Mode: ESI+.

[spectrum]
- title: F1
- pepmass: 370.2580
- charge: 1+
317.210 (807) [C20H29O3+ loss of 2 H2O + NH3] 299.201 (720) [C20H27O2+ loss of H9NO3] 233.154 (686) 131.085 (726) [C10H11+] 119.086 (754) [C9H11+] 105.070 (999) [C8H9+] 95.086 (842) [C7H11+] 91.054 (744) [C7H7+] 81.070 (954) [C6H9+] 67.054 (648) [C5H7+]
Assignment: Composition C20H36NO5+; not identified further. Likely class: Fatty Acyls. Retention time: 163 s.

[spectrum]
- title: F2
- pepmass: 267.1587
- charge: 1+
267.159 (330) [precursor] 249.148 (359) [C15H21O3+ loss of H2O] 137.060 (999) [C8H9O2+] 111.044 (100) [C6H7O2+] 109.065 (112) [C7H9O+] 107.085 (116) [C8H11+] 95.085 (130) [C7H11+] 81.070 (310) [C6H9+] 79.054 (102) [C6H7+] 67.054 (87) [C5H7+]
Assignment: Composition C15H23O4+; not identified further. Retention time: 170 s.

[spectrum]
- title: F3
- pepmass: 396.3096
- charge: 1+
396.310 (654) [precursor] 144.102 (30) 95.085 (36) 85.028 (999) [C4H5O2+] 81.070 (44) [C6H9+] 69.070 (55) [C5H9+] 67.054 (35) 60.081 (131) [C3H10N+] 57.034 (29) 55.055 (46) [C4H7+]
Assignment: Composition C23H42NO4+; not identified further. Likely class: Fatty Acyls. Retention time: 172 s.

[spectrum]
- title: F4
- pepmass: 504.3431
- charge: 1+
504.344 (999) [precursor] 445.268 (83) 184.073 (360) [C5H15NO4P+] 181.026 (120) [C5H10O5P+] 125.000 (591) [C2H6O4P+] 104.107 (956) [C5H14NO+] 98.984 (106) [H4O4P+] 86.096 (913) [C5H12N+] 71.073 (158) 60.081 (176) [C3H10N+]
Assignment: Likely formula C26H50NO6P ([M+H]+, ion C26H51NO6P+). Likely class: Glycerophospholipids. Retention time: 178 s.

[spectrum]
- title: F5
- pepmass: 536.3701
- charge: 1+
536.370 (310) [precursor] 518.360 (70) [C27H53NO6P+ loss of H2O] 184.073 (996) [C5H15NO4P+] 125.000 (287) [C2H6O4P+] 104.107 (999) [C5H14NO+] 98.984 (36) 86.096 (526) [C5H12N+] 71.073 (63) 60.081 (175) [C3H10N+]
Assignment: [M+H]+ of LPC 19:1, C27H54NO7P (rule-based lipid annotation). Double-bond position and branching are not determined. Retention time: 182 s.

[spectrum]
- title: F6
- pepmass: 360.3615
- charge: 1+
360.362 (999) [precursor] 268.299 (218) [C18H38N+ loss of C7H8] 119.085 (118) [C9H11+] 91.054 (912) [C7H7+] 58.065 (345) [C3H8N+]
Assignment: Likely formula C25H46N ([M]+, ion C25H46N+). Likely class: Benzene and substituted derivatives. Retention time: 184 s.
Candidates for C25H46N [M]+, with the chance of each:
  (4-ethylphenyl)methyl-dimethyl-tetradecylazanium, CCCCCCCCCCCCCC[N+](C)(C)Cc1ccc(CC)cc1 (0.49)
  Cetalkonium, CCCCCCCCCCCCCCCC[N+](C)(C)Cc1ccccc1 (0.13)
  something else (0.38)

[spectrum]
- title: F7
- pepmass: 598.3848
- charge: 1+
598.386 (172) [precursor] 580.375 (43) [C32H55NO6P+ loss of H2O] 184.073 (921) [C5H15NO4P+] 125.000 (322) [C2H6O4P+] 104.107 (999) [C5H14NO+] 98.984 (43) [H4O4P+] 86.096 (577) [C5H12N+] 71.073 (92) 67.054 (23) 60.081 (173) [C3H10N+]
Assignment: Level 3: LPC 24:5 | C32H56NO7P | [M+H]+. Double-bond position and branching are not determined. Retention time: 184 s.

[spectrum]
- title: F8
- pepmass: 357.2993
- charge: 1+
339.289 (661) [C21H39O3+ loss of H2O] 265.252 (873) [C18H33O+ loss of C3H8O3] 264.268 (574) 184.073 (999) 121.101 (621) [C9H13+] 95.085 (777) [C7H11+] 81.070 (769) [C6H9+] 69.070 (745) [C5H9+] 67.054 (590) [C5H7+] 55.054 (574) [C4H7+]
Assignment: Formula only (level 4): C21H40O4, [M+H]+. Retention time: 195 s.

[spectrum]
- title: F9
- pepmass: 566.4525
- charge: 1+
566.454 (237) [precursor] 425.398 (137) [C27H53O3+] 184.073 (215) [C5H15NO4P+] 125.000 (173) [C2H6O4P+] 104.107 (999) [C5H14NO+] 98.984 (41) [H4O4P+] 86.096 (261) [C5H12N+] 62.060 (40) 60.081 (131) [C3H10N+] 57.070 (47) [C4H9+]
Assignment: Likely formula C30H64NO6P ([M+H]+, ion C30H65NO6P+). Likely class: Glycerophospholipids. Retention time: 229 s.

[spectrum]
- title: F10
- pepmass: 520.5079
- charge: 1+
520.508 (78) [precursor] 282.279 (100) [C18H36NO+] 264.268 (999) [C18H34N+] 252.268 (87) [C17H34N+] 96.081 (45) [C6H10N+] 82.065 (206) [C5H8N+] 81.070 (44) [C6H9+] 79.054 (43) [C6H7+] 67.054 (48) [C5H7+] 56.050 (44) [C3H6N+]
Assignment: Composition C34H66NO2+; not identified further. Retention time: 236 s.

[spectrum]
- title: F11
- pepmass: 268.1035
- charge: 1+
268.104 (183) [precursor] 211.123 (119) 136.062 (999) [C5H6N5+]
Assignment: Composition C10H14N5O4+; not identified further. Retention time: 264 s.
Candidates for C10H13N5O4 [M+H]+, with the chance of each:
  2-(6-aminopurin-9-yl)-5-methoxyoxolane-3,4-diol, COC1OC(n2cnc3c(N)ncnc32)C(O)C1O (0.10)
  Adenosine, Nc1ncnc2c1ncn2C1OC(CO)C(O)C1O (0.07)
  2-(hydroxymethyl)-5-(2-imino-1H-purin-9-yl)oxolane-3,4-diol, N=c1nc2c(c[nH]1)ncn2C1OC(CO)C(O)C1O (0.06)
  something else (0.77)

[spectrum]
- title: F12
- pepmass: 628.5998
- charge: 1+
628.601 (84) [precursor] 280.263 (105) [C18H34NO+] 264.268 (601) [C18H34N+] 262.253 (999) [C18H32N+] 250.253 (80) [C17H32N+] 82.065 (316) [C5H8N+] 81.070 (94) [C6H9+] 79.054 (80) [C6H7+] 67.054 (110) [C5H7+] 56.050 (73) [C3H6N+]
Assignment: ceramide; Cer 42:3;O2; C42H79NO3; [M+H-H2O]+. Retention time: 268 s.

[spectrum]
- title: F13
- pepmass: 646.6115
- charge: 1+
628.601 (111) [C42H78NO2+ loss of H2O] 280.263 (91) [C18H34NO+] 264.268 (639) [C18H34N+] 262.253 (999) [C18H32N+] 250.252 (99) [C17H32N+] 96.081 (86) [C6H10N+] 95.085 (82) [C7H11+] 82.065 (327) [C5H8N+] 67.054 (104) [C5H7+] 56.050 (81) [C3H6N+]
Assignment: Lipid: Cer 42:3;O2 (C42H79NO3, [M+H]+). Retention time: 278 s.

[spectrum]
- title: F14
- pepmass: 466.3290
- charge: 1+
466.328 (587) [precursor] 448.316 (351) 392.690 (69) 312.326 (355) [C20H42NO+] 294.315 (999) [C20H40N+] 95.085 (58) [C7H11+] 84.081 (226) [C5H10N+] 72.081 (88) [C4H10N+] 58.065 (83) [C3H8N+] 55.054 (73) [C4H7+]
Assignment: Likely formula C23H48NO6P ([M+H]+, ion C23H49NO6P+). Likely class: Glycerophospholipids. Retention time: 300 s.

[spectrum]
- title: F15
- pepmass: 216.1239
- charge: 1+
216.124 (999) [precursor] 193.022 (109) 176.105 (142) [C9H12N4+•] 175.097 (316) [C9H11N4+ loss of C2H3N] 148.087 (145) [C8H10N3+ loss of C3H4N2] 134.071 (319) [C7H8N3+ loss of C4H6N2] 122.071 (113) [C6H8N3+ loss of C5H6N2] 107.060 (174) [C6H7N2+] 70.065 (121) [C4H8N+] 70.046 (118)
Assignment: Composition C11H14N5+; not identified further. Retention time: 318 s.

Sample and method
Sample origin: Mus musculus
Acquired on: Q Exactive
Material: stomach tissue
Stomach position: left
Time: 89 days
Health: uninfected
Method: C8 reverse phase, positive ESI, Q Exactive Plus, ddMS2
Data set: Mice GIMap Stomach Positive
Accession: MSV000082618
